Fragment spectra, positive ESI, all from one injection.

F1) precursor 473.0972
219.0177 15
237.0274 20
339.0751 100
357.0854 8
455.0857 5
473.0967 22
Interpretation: Ion C15H15F2N8O8+; neutral C15H14F2N8O8, RDBE 12; structure open. Eluted at 2.0 min.
Assigned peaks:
455.0857 = C15H13F2N8O7+ (H2O lost)
473.0967 = C15H15F2N8O8+ precursor

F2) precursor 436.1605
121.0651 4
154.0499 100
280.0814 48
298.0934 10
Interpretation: Likely formula C21H25NO9 ([M+H]+, ion C21H26NO9+). Eluted at 2.1 min.
Assigned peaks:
121.0651 = C8H9O+
154.0499 = C7H8NO3+
280.0814 = C13H14NO6+

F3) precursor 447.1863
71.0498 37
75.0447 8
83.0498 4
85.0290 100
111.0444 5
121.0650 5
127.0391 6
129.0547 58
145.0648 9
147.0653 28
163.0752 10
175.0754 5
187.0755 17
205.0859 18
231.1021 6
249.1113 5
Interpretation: Likely formula C20H30O11 ([M+H]+, ion C20H31O11+). Eluted at 2.9 min.
Assigned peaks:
71.0498 = C4H7O+
75.0447 = C3H7O2+
83.0498 = C5H7O+
85.0290 = C4H5O2+
111.0444 = C6H7O2+
121.0650 = C8H9O+
127.0391 = C6H7O3+
129.0547 = C6H9O3+
145.0648 = C10H9O+
147.0653 = C6H11O4+
163.0752 = C10H11O2+
175.0754 = C11H11O2+
187.0755 = C12H11O2+
205.0859 = C12H13O3+
231.1021 = C14H15O3+
249.1113 = C14H17O4+

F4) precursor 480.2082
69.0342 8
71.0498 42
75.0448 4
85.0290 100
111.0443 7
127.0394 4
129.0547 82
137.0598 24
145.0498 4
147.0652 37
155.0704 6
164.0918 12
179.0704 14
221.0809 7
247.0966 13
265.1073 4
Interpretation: Likely formula C20H30O12 ([M+NH4]+, ion C20H34NO12+). Likely class: Organooxygen compounds. Eluted at 3.1 min.
Assigned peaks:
69.0342 = C4H5O+
71.0498 = C4H7O+
75.0448 = C3H7O2+
85.0290 = C4H5O2+
111.0443 = C6H7O2+
127.0394 = C6H7O3+
129.0547 = C6H9O3+
137.0598 = C8H9O2+
145.0498 = C6H9O4+
147.0652 = C6H11O4+
155.0704 = C8H11O3+
164.0918 = C6H14NO4+
179.0704 = C10H11O3+
221.0809 = C12H13O4+
247.0966 = C14H15O4+
Possible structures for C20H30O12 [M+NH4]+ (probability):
COc1ccc(OC2OC(COC3OC(C)C(O)C(O)C3O)C(O)C(O)C2O)cc1OC, p=0.11
COc1ccc(OC2OC(CO)C(O)C(O)C2OC2OC(C)C(O)C(O)C2O)cc1OC (in silico), p=0.07
COc1ccc(OC2OC(COC3OC(C)C(O)C(O)C3O)C(O)C(O)C2O)c(OC)c1 (in silico), p=0.03
none of these, p=0.79

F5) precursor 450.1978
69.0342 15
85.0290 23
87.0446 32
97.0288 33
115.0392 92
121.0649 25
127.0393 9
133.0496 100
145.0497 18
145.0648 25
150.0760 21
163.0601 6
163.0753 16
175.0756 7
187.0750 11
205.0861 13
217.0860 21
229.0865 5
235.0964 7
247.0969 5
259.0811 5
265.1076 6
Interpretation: Ion formula C19H32NO11+; adduct and structure open. Likely class: Phenols. Eluted at 3.3 min.
Assigned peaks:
69.0342 = C4H5O+
85.0290 = C4H5O2+
87.0446 = C4H7O2+
97.0288 = C5H5O2+
115.0392 = C5H7O3+
121.0649 = C8H9O+
127.0393 = C6H7O3+
133.0496 = C5H9O4+
145.0497 = C6H9O4+
145.0648 = C10H9O+
150.0760 = C5H12NO4+
163.0601 = C6H11O5+
163.0753 = C10H11O2+
175.0756 = C11H11O2+
187.0750 = C12H11O2+
205.0861 = C12H13O3+
217.0860 = C13H13O3+
229.0865 = C14H13O3+
235.0964 = C13H15O4+
247.0969 = C14H15O4+
259.0811 = C11H15O7+

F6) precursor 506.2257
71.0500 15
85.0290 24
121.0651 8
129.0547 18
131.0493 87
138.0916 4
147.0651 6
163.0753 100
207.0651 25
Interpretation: Likely formula C22H32O12 ([M+NH4]+, ion C22H36NO12+). Eluted at 3.5 min.
Assigned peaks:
71.0500 = C4H7O+
85.0290 = C4H5O2+
121.0651 = C8H9O+
129.0547 = C6H9O3+
131.0493 = C9H7O+
147.0651 = C6H11O4+
163.0753 = C10H11O2+
207.0651 = C11H11O4+
Possible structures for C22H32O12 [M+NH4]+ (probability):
COc1cc(C=CCO)ccc1OC1OC(COC2OC(C)C(O)C(O)C2O)C(O)C(O)C1O, p=0.19
none of these, p=0.81

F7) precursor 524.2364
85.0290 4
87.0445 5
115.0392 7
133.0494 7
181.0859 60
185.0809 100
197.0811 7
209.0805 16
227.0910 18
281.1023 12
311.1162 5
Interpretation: Likely formula C22H34O13 ([M+NH4]+, ion C22H38NO13+). Eluted at 3.7 min.
Assigned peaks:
85.0290 = C4H5O2+
87.0445 = C4H7O2+
115.0392 = C5H7O3+
133.0494 = C5H9O4+
181.0859 = C10H13O3+
185.0809 = C9H13O4+
197.0811 = C10H13O4+
209.0805 = C11H13O4+
227.0910 = C11H15O5+
281.1023 = C14H17O6+

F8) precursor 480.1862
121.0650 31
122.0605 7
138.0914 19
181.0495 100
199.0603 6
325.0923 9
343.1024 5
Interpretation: Likely formula C23H29NO10 ([M+H]+, ion C23H30NO10+). Likely class: Tannins. Eluted at 3.7 min.
Assigned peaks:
121.0650 = C8H9O+
122.0605 = C7H8NO+
138.0914 = C8H12NO+
181.0495 = C9H9O4+
199.0603 = C9H11O5+
325.0923 = C15H17O8+
343.1024 = C15H19O9+
Possible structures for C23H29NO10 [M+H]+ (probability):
COc1cc(C(=O)OCC2OC(Oc3ccc(CCN)cc3)C(O)C(O)C2O)cc(OC)c1O (in silico), p=0.22
none of these, p=0.78

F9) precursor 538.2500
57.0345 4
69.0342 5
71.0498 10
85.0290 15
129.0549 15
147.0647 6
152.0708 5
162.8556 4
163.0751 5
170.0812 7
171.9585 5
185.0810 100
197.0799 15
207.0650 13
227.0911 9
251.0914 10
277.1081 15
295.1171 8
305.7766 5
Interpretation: Likely formula C23H36O13 ([M+NH4]+, ion C23H40NO13+). Eluted at 3.7 min.
Assigned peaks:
57.0345 = C3H5O+
69.0342 = C4H5O+
71.0498 = C4H7O+
85.0290 = C4H5O2+
129.0549 = C6H9O3+
147.0647 = C6H11O4+
152.0708 = C8H10NO2+
163.0751 = C10H11O2+
170.0812 = C8H12NO3+
185.0810 = C9H13O4+
207.0650 = C11H11O4+
227.0911 = C11H15O5+
251.0914 = C13H15O5+
277.1081 = C15H17O5+
295.1171 = C15H19O6+

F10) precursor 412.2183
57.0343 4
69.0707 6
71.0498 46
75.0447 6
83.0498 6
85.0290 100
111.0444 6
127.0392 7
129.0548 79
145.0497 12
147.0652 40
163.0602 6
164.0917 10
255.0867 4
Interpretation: Likely formula C17H30O10 ([M+NH4]+, ion C17H34NO10+). Eluted at 3.7 min.
Assigned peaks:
57.0343 = C3H5O+
69.0707 = C5H9+
71.0498 = C4H7O+
75.0447 = C3H7O2+
83.0498 = C5H7O+
85.0290 = C4H5O2+
111.0444 = C6H7O2+
127.0392 = C6H7O3+
129.0548 = C6H9O3+
145.0497 = C6H9O4+
147.0652 = C6H11O4+
163.0602 = C6H11O5+
164.0917 = C6H14NO4+
Possible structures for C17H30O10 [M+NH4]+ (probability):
C=C(C)CCOC1OC(COC2OC(C)C(O)C(O)C2O)C(O)C(O)C1O (in silico), p=0.11
C=CC(C)(C)OC1OC(COC2OC(C)C(O)C(O)C2O)C(O)C(O)C1O, p=0.06
C=C(C)CCOC1OC(CO)C(O)C(O)C1OC1OC(C)C(O)C(O)C1O (in silico), p=0.04
none of these, p=0.79

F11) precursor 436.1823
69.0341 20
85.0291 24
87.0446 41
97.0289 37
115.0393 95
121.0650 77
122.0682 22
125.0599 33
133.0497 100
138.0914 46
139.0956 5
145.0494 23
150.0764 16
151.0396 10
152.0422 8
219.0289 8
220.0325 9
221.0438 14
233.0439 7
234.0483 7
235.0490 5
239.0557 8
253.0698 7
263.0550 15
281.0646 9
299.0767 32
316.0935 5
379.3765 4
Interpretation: Ion formula C18H30NO11+; adduct and structure open. Eluted at 3.8 min.
Assigned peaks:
69.0341 = C4H5O+
85.0291 = C4H5O2+
87.0446 = C4H7O2+
97.0289 = C5H5O2+
115.0393 = C5H7O3+
121.0650 = C8H9O+
125.0599 = C7H9O2+
133.0497 = C5H9O4+
145.0494 = C6H9O4+
150.0764 = C5H12NO4+
151.0396 = C8H7O3+
219.0289 = C11H7O5+
221.0438 = C11H9O5+
233.0439 = C12H9O5+
239.0557 = C11H11O6+

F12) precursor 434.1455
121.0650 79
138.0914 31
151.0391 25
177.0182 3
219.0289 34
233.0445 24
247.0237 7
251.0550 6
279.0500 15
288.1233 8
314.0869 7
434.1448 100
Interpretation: Tentative composition C21H24NO9+. Eluted at 3.8 min.
Assigned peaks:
121.0650 = C8H9O+
138.0914 = C8H12NO+
151.0391 = C8H7O3+
177.0182 = C9H5O4+
219.0289 = C11H7O5+
233.0445 = C12H9O5+
247.0237 = C12H7O6+
251.0550 = C12H11O6+
279.0500 = C13H11O7+
288.1233 = C16H18NO4+
314.0869 = C13H16NO8+
434.1448 = C21H24NO9+ precursor

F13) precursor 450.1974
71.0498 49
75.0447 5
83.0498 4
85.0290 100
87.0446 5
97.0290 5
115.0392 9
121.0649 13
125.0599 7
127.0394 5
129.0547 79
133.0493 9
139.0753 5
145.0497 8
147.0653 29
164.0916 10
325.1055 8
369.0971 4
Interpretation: Likely formula C19H28O11 ([M+NH4]+, ion C19H32NO11+). Eluted at 3.8 min.
Assigned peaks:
71.0498 = C4H7O+
75.0447 = C3H7O2+
83.0498 = C5H7O+
85.0290 = C4H5O2+
87.0446 = C4H7O2+
97.0290 = C5H5O2+
115.0392 = C5H7O3+
121.0649 = C8H9O+
125.0599 = C7H9O2+
127.0394 = C6H7O3+
129.0547 = C6H9O3+
133.0493 = C5H9O4+
139.0753 = C8H11O2+
145.0497 = C6H9O4+
147.0653 = C6H11O4+
164.0916 = C6H14NO4+
Possible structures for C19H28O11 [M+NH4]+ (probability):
COc1ccc(OC2OC(CO)C(O)C(O)C2OC2OC(C)C(O)C(O)C2O)cc1, p=0.07
COc1ccc(OC2OC(COC3OC(C)C(O)C(O)C3O)C(O)C(O)C2O)cc1 (in silico), p=0.04
none of these, p=0.89

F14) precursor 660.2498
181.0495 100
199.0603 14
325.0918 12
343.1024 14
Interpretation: Likely formula C29H38O16 ([M+NH4]+, ion C29H42NO16+). Likely class: Tannins. Eluted at 3.9 min.
Assigned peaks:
181.0495 = C9H9O4+
199.0603 = C9H11O5+
325.0918 = C15H17O8+
343.1024 = C15H19O9+

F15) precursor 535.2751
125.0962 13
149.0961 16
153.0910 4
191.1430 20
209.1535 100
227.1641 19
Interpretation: Ion formula C25H43O12+; adduct and structure open. Likely class: Fatty Acyls. Eluted at 3.9 min.
Assigned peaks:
125.0962 = C8H13O+
149.0961 = C10H13O+
153.0910 = C9H13O2+
191.1430 = C13H19O+
209.1535 = C13H21O2+
227.1641 = C13H23O3+

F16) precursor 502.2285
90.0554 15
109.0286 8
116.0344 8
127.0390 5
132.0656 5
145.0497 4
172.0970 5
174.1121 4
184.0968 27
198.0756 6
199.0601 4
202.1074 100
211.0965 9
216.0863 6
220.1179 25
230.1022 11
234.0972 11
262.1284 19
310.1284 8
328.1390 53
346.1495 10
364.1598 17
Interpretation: Likely formula C23H35NO11 ([M+H]+, ion C23H36NO11+). Eluted at 3.9 min.
Assigned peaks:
90.0554 = C3H8NO2+
109.0286 = C6H5O2+
116.0344 = C4H6NO3+
127.0390 = C6H7O3+
132.0656 = C5H10NO3+
145.0497 = C6H9O4+
172.0970 = C8H14NO3+
174.1121 = C8H16NO3+
184.0968 = C9H14NO3+
198.0756 = C9H12NO4+
199.0601 = C9H11O5+
202.1074 = C9H16NO4+
211.0965 = C11H15O4+
216.0863 = C9H14NO5+
220.1179 = C9H18NO5+
230.1022 = C10H16NO5+
234.0972 = C9H16NO6+
262.1284 = C11H20NO6+
310.1284 = C15H20NO6+
328.1390 = C15H22NO7+
346.1495 = C15H24NO8+
364.1598 = C15H26NO9+

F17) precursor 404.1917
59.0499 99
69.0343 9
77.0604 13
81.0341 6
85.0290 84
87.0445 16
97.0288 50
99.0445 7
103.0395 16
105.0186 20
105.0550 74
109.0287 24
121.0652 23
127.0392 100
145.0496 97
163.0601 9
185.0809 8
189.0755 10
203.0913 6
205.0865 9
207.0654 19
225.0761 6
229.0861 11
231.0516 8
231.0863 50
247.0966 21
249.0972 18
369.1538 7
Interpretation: Likely formula C18H26O9 ([M+NH4]+, ion C18H30NO9+). Eluted at 3.9 min.
Assigned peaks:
59.0499 = C3H7O+
69.0343 = C4H5O+
77.0604 = C3H9O2+
81.0341 = C5H5O+
85.0290 = C4H5O2+
87.0445 = C4H7O2+
97.0288 = C5H5O2+
99.0445 = C5H7O2+
103.0395 = C4H7O3+
105.0186 = C3H5O4+
105.0550 = C4H9O3+
109.0287 = C6H5O2+
121.0652 = C8H9O+
127.0392 = C6H7O3+
145.0496 = C6H9O4+
163.0601 = C6H11O5+
185.0809 = C9H13O4+
189.0755 = C8H13O5+
203.0913 = C9H15O5+
205.0865 = C12H13O3+
207.0654 = C11H11O4+
225.0761 = C11H13O5+
231.0863 = C10H15O6+
249.0972 = C10H17O7+
369.1538 = C18H25O8+ (H2O + NH3 lost)

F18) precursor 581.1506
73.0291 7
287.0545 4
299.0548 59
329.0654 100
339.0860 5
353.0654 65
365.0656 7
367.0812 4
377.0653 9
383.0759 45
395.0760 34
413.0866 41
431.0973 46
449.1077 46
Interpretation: Ion formula C26H29O15+; adduct and structure open. Likely class: Flavonoids. Eluted at 4.0 min.
Assigned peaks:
73.0291 = C3H5O2+
287.0545 = C15H11O6+
299.0548 = C16H11O6+
329.0654 = C17H13O7+
339.0860 = C19H15O6+
353.0654 = C19H13O7+
367.0812 = C20H15O7+
383.0759 = C20H15O8+
413.0866 = C21H17O9+
431.0973 = C21H19O10+
449.1077 = C21H21O11+

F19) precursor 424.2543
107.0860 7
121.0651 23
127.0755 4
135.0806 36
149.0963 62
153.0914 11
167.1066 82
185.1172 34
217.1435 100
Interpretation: Tentative composition C19H38NO9+. This ion alone may not settle the call. Eluted at 4.0 min.
Assigned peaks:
107.0860 = C8H11+
121.0651 = C8H9O+
127.0755 = C7H11O2+
135.0806 = C9H11O+
149.0963 = C10H13O+
153.0914 = C9H13O2+
167.1066 = C10H15O2+
185.1172 = C10H17O3+
217.1435 = C11H21O4+

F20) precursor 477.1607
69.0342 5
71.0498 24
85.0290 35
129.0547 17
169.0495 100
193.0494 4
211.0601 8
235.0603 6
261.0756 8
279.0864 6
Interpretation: Likely formula C20H28O13 ([M+H]+, ion C20H29O13+). Likely class: Organooxygen compounds. Eluted at 4.0 min.
Assigned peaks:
69.0342 = C4H5O+
71.0498 = C4H7O+
85.0290 = C4H5O2+
129.0547 = C6H9O3+
169.0495 = C8H9O4+
193.0494 = C10H9O4+
211.0601 = C10H11O5+
235.0603 = C12H11O5+
261.0756 = C14H13O5+
279.0864 = C14H15O6+
Possible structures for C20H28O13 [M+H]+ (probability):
CC(=O)c1c(O)cc(OC2OC(CO)C(O)C(O)C2OC2OC(C)C(O)C(O)C2O)cc1O, p=0.11
CC(=O)c1c(O)cc(OC2OC(COC3OC(C)C(O)C(O)C3O)C(O)C(O)C2O)cc1O (in silico), p=0.09
none of these, p=0.80

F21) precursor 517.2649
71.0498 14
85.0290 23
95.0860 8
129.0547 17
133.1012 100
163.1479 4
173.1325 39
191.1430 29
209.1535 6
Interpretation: Ion formula C25H41O11+; adduct and structure open. Eluted at 4.1 min.
Assigned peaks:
71.0498 = C4H7O+
85.0290 = C4H5O2+
95.0860 = C7H11+
129.0547 = C6H9O3+
133.1012 = C10H13+
163.1479 = C12H19+
173.1325 = C13H17+
191.1430 = C13H19O+
209.1535 = C13H21O2+

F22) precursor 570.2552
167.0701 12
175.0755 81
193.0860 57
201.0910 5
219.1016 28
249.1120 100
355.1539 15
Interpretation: Likely formula C27H36O12 ([M+NH4]+, ion C27H40NO12+). Eluted at 4.2 min.
Assigned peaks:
167.0701 = C9H11O3+
175.0755 = C11H11O2+
193.0860 = C11H13O3+
201.0910 = C13H13O2+
219.1016 = C13H15O3+
249.1120 = C14H17O4+

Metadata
Study organism: Viridiplantae
Instrument: Orbitrap Fusion
Setting: botanical garden, adult live plants
Material: leaf
Study: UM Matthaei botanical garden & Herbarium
Keywords: Plant peptides
